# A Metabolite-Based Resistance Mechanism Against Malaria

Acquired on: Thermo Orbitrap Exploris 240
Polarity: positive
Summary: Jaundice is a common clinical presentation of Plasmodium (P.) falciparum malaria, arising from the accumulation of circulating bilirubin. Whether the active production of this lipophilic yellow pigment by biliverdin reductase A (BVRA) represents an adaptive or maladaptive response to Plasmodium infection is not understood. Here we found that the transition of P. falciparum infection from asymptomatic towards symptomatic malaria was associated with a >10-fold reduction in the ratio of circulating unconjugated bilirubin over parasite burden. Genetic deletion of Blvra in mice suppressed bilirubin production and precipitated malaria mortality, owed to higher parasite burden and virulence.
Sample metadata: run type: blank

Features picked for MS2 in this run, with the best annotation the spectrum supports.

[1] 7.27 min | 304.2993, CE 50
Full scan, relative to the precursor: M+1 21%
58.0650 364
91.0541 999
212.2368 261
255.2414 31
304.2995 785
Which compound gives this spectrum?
The ion is C21H38N+. (p = 1.00).
Annotated peaks: m/z 304.2995 C21H38N+ (precursor) | m/z 212.2368 C14H30N+ (loss of C7H8) | m/z 91.0541 C7H7+ | m/z 58.0650 C3H8N+

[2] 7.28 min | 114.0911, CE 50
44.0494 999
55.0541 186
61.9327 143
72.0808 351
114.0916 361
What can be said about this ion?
The ion is C6H12NO+. (p = 0.99).
Annotated peaks: m/z 114.0916 C6H12NO+ (precursor) | m/z 72.0808 C4H10N+ (loss of C2H2O) | m/z 55.0541 C4H7+ (loss of C2H5NO) | m/z 44.0494 C2H6N+ (loss of C4H6O)

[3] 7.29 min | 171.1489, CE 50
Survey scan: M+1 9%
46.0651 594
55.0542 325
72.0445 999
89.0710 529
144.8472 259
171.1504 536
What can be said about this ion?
[M+H]+ of C9H18N2O: 3-Cyclohexyl-1,1-dimethylurea, CN(C)C(=O)NC1CCCCC1. (p = 0.91).
Annotated peaks: m/z 171.1504 C9H19N2O+ (precursor) | m/z 89.0710 C3H9N2O+ (loss of C6H10) | m/z 72.0445 C3H6NO+ (loss of C6H13N) | m/z 55.0542 C4H7+ | m/z 46.0651 C2H8N+
Possible structures for C9H18N2O [M+H]+ (probability): 3-Cyclohexyl-1,1-dimethylurea, CN(C)C(=O)NC1CCCCC1, p=0.91 | not listed, p=0.09

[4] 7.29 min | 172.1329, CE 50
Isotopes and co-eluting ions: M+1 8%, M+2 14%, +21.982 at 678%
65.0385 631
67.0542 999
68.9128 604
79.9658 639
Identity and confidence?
The ion is C9H18NO2+. (p = 0.99).
Annotated peaks: m/z 67.0542 C5H7+ | m/z 65.0385 C5H5+

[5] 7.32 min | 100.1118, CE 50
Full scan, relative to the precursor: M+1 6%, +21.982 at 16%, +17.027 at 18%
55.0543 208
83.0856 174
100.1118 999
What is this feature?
The ion is C6H14N+. (p = 1.00).
Annotated peaks: m/z 100.1118 C6H14N+ (precursor) | m/z 83.0856 C6H11+ (loss of NH3) | m/z 55.0543 C4H7+ (loss of C2H7N)

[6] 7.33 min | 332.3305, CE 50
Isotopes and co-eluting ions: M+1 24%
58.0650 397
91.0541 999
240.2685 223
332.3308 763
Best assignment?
Benzyl-dimethyl-tetradecylammonium, CCCCCCCCCCCCCC[N+](C)(C)Cc1ccccc1 or a close isomer (C23H42N, [M]+). (p = 0.97).
Annotated peaks: m/z 332.3308 C23H42N+ (precursor) | m/z 240.2685 C16H34N+ (loss of C7H8) | m/z 91.0541 C7H7+ | m/z 58.0650 C3H8N+
Possible structures for C23H42N [M]+ (probability): Benzyl-dimethyl-tetradecylammonium, CCCCCCCCCCCCCC[N+](C)(C)Cc1ccccc1, p=0.97 | not listed, p=0.03

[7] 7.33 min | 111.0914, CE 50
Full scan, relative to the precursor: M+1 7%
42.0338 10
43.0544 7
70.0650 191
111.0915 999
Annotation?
The ion is C6H11N2+. (p = 0.99).
Annotated peaks: m/z 111.0915 C6H11N2+ (precursor) | m/z 70.0650 C4H8N+ (loss of C2H3N) | m/z 42.0338 C2H4N+ (loss of C4H7N)

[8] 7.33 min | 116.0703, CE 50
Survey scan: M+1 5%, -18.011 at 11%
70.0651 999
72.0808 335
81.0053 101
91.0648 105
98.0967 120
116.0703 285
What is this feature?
The ion is C5H10NO2+. Likely class: Carboxylic acids and derivatives. (p = 1.00).
Annotated peaks: m/z 116.0703 C5H10NO2+ (precursor) | m/z 72.0808 C4H10N+ (loss of CO2) | m/z 70.0651 C4H8N+ (loss of CH2O2)
Possible structures for C5H9NO2 [M+H]+ (probability): Proline, O=C(O)C1CCCN1, p=0.26 | Allylglycine, C=CCC(N)C(=O)O, p=0.03 | 3-amino-4,4-dimethyloxetan-2-one, CC1(C)OC(=O)C1N, p=0.03 | not listed, p=0.68

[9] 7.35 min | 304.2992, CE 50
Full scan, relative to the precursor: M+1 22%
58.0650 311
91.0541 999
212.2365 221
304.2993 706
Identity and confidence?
Benzododecinium, CCCCCCCCCCCC[N+](C)(C)Cc1ccccc1 or a close isomer (C21H38N, [M]+). Likely class: Benzene and substituted derivatives. (p = 0.97).
Annotated peaks: m/z 304.2993 C21H38N+ (precursor) | m/z 212.2365 C14H30N+ (loss of C7H8) | m/z 91.0541 C7H7+ | m/z 58.0650 C3H8N+
Possible structures for C21H38N [M]+ (probability): Benzododecinium, CCCCCCCCCCCC[N+](C)(C)Cc1ccccc1, p=0.97 | not listed, p=0.03

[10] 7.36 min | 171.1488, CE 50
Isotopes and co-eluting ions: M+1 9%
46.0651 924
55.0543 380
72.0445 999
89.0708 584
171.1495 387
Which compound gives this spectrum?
[M+H]+ of C9H18N2O: 3-Cyclohexyl-1,1-dimethylurea, CN(C)C(=O)NC1CCCCC1. (p = 0.92).
Annotated peaks: m/z 171.1495 C9H19N2O+ (precursor) | m/z 89.0708 C3H9N2O+ (loss of C6H10) | m/z 72.0445 C3H6NO+ (loss of C6H13N) | m/z 55.0543 C4H7+ | m/z 46.0651 C2H8N+
Possible structures for C9H18N2O [M+H]+ (probability): 3-Cyclohexyl-1,1-dimethylurea, CN(C)C(=O)NC1CCCCC1, p=0.92 | not listed, p=0.08

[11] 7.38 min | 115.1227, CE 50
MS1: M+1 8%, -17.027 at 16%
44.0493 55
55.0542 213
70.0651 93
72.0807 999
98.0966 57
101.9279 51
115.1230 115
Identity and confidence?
Likely formula C6H14N2 ([M+H]+, ion C6H15N2+). (p = 0.74).
Annotated peaks: m/z 115.1230 C6H15N2+ (precursor) | m/z 98.0966 C6H12N+ (loss of NH3) | m/z 72.0807 C4H10N+ (loss of C2H5N) | m/z 70.0651 C4H8N+ (loss of C2H7N) | m/z 55.0542 C4H7+ (loss of C2H8N2) | m/z 44.0493 C2H6N+ (loss of C4H9N)
Possible structures for C6H14N2 [M+H]+ (probability): 2,4,5-trimethylimidazolidine, CC1NC(C)C(C)N1, p=0.05 | 2-methyl-1,3-diazepane, CC1NCCCCN1, p=0.04 | N'-ethenylbutane-1,4-diamine, C=CNCCCCN, p=0.04 | 2-(aziridin-1-yl)-2-methylpropan-1-amine, CC(C)(CN)N1CC1, p=0.03 | not listed, p=0.84

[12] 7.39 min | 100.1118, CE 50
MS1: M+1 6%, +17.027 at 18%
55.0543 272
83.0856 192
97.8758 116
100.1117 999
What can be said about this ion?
The ion is C6H14N+. (p = 1.00).
Annotated peaks: m/z 100.1117 C6H14N+ (precursor) | m/z 83.0856 C6H11+ (loss of NH3) | m/z 55.0543 C4H7+ (loss of C2H7N)

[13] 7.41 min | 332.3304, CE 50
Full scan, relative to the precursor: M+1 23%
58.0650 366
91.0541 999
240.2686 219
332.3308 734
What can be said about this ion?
Benzyl-dimethyl-tetradecylammonium, CCCCCCCCCCCCCC[N+](C)(C)Cc1ccccc1 or a close isomer (C23H42N, [M]+). Likely class: Benzene and substituted derivatives. (p = 0.97).
Annotated peaks: m/z 332.3308 C23H42N+ (precursor) | m/z 240.2686 C16H34N+ (loss of C7H8) | m/z 91.0541 C7H7+ | m/z 58.0650 C3H8N+
Possible structures for C23H42N [M]+ (probability): Benzyl-dimethyl-tetradecylammonium, CCCCCCCCCCCCCC[N+](C)(C)Cc1ccccc1, p=0.97 | not listed, p=0.03

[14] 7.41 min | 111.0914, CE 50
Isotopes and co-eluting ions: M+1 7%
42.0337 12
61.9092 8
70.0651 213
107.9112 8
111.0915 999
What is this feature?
The ion is C6H11N2+. (p = 0.99).
Annotated peaks: m/z 111.0915 C6H11N2+ (precursor) | m/z 70.0651 C4H8N+ (loss of C2H3N) | m/z 42.0337 C2H4N+ (loss of C4H7N)

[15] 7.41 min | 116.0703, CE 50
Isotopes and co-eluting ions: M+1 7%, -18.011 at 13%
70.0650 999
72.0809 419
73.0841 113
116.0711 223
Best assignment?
[M+H]+ of C5H9NO2: Proline, O=C(O)C1CCCN1. (p = 0.95).
Annotated peaks: m/z 116.0711 C5H10NO2+ (precursor) | m/z 72.0809 C4H10N+ (loss of CO2) | m/z 70.0650 C4H8N+ pyrrolinium (proline/pyrrolidine immonium)
Possible structures for C5H9NO2 [M+H]+ (probability): Proline, O=C(O)C1CCCN1, p=0.95 | not listed, p=0.05

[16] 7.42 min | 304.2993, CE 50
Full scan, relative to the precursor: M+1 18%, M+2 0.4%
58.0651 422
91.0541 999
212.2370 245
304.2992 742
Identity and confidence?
Benzododecinium, CCCCCCCCCCCC[N+](C)(C)Cc1ccccc1 or a close isomer (C21H38N, [M]+). Likely class: Benzene and substituted derivatives. (p = 0.97).
Annotated peaks: m/z 304.2992 C21H38N+ (precursor) | m/z 212.2370 C14H30N+ (loss of C7H8) | m/z 91.0541 C7H7+ | m/z 58.0651 C3H8N+
Possible structures for C21H38N [M]+ (probability): Benzododecinium, CCCCCCCCCCCC[N+](C)(C)Cc1ccccc1, p=0.97 | not listed, p=0.03

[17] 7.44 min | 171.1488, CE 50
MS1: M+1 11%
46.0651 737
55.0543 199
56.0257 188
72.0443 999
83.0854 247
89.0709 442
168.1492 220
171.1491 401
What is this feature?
[M+H]+ of C9H18N2O: 3-Cyclohexyl-1,1-dimethylurea, CN(C)C(=O)NC1CCCCC1. (p = 0.91).
Annotated peaks: m/z 171.1491 C9H19N2O+ (precursor) | m/z 89.0709 C3H9N2O+ (loss of C6H10) | m/z 83.0854 C6H11+ (piece *C1CCCCC1) | m/z 72.0443 C3H6NO+ (loss of C6H13N) | m/z 55.0543 C4H7+ | m/z 46.0651 C2H8N+
Possible structures for C9H18N2O [M+H]+ (probability): 3-Cyclohexyl-1,1-dimethylurea, CN(C)C(=O)NC1CCCCC1, p=0.91 | not listed, p=0.09

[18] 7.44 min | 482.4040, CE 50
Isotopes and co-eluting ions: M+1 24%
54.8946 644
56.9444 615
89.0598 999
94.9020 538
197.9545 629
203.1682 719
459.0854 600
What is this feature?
No annotation.

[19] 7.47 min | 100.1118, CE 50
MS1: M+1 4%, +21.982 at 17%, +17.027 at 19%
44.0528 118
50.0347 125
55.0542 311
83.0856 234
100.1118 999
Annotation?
The ion is C6H14N+. (p = 1.00).
Annotated peaks: m/z 100.1118 C6H14N+ (precursor) | m/z 83.0856 C6H11+ (loss of NH3) | m/z 55.0542 C4H7+ (loss of C2H7N)

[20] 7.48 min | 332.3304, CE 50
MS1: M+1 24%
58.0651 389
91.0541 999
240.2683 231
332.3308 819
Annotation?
The ion is C23H42N+. Likely class: Benzene and substituted derivatives. (p = 1.00).
Annotated peaks: m/z 332.3308 C23H42N+ (precursor) | m/z 240.2683 C16H34N+ (loss of C7H8) | m/z 91.0541 C7H7+ | m/z 58.0651 C3H8N+

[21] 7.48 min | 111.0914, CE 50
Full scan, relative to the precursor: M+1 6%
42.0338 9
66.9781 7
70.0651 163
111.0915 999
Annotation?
The ion is C6H11N2+. (p = 0.99).
Annotated peaks: m/z 111.0915 C6H11N2+ (precursor) | m/z 70.0651 C4H8N+ (loss of C2H3N) | m/z 42.0338 C2H4N+ (loss of C4H7N)

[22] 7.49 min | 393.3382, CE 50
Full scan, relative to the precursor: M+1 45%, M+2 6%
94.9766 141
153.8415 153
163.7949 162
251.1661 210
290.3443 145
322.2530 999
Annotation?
No confident match or formula.

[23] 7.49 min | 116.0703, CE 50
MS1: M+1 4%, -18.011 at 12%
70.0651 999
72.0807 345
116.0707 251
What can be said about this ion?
[M+H]+ of C5H9NO2: Proline, O=C(O)C1CCCN1. (p = 0.96).
Annotated peaks: m/z 116.0707 C5H10NO2+ (precursor) | m/z 72.0807 C4H10N+ (loss of CO2) | m/z 70.0651 C4H8N+ pyrrolinium (proline/pyrrolidine immonium)
Possible structures for C5H9NO2 [M+H]+ (probability): Proline, O=C(O)C1CCCN1, p=0.96 | not listed, p=0.04

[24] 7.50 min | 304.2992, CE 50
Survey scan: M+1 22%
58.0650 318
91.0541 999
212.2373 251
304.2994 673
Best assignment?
The ion is C21H38N+. (p = 1.00).
Annotated peaks: m/z 304.2994 C21H38N+ (precursor) | m/z 212.2373 C14H30N+ (loss of C7H8) | m/z 91.0541 C7H7+ | m/z 58.0650 C3H8N+

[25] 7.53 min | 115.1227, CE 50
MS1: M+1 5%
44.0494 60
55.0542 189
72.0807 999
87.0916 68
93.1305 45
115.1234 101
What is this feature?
Likely formula C6H14N2 ([M+H]+, ion C6H15N2+). (p = 0.74).
Annotated peaks: m/z 115.1234 C6H15N2+ (precursor) | m/z 87.0916 C4H11N2+ (loss of C2H4) | m/z 72.0807 C4H10N+ (loss of C2H5N) | m/z 55.0542 C4H7+ (loss of C2H8N2) | m/z 44.0494 C2H6N+ (loss of C4H9N)
Possible structures for C6H14N2 [M+H]+ (probability): 2,4,5-trimethylimidazolidine, CC1NC(C)C(C)N1, p=0.05 | 2-methyl-1,3-diazepane, CC1NCCCCN1, p=0.04 | N'-ethenylbutane-1,4-diamine, C=CNCCCCN, p=0.04 | 2-(aziridin-1-yl)-2-methylpropan-1-amine, CC(C)(CN)N1CC1, p=0.03 | not listed, p=0.84
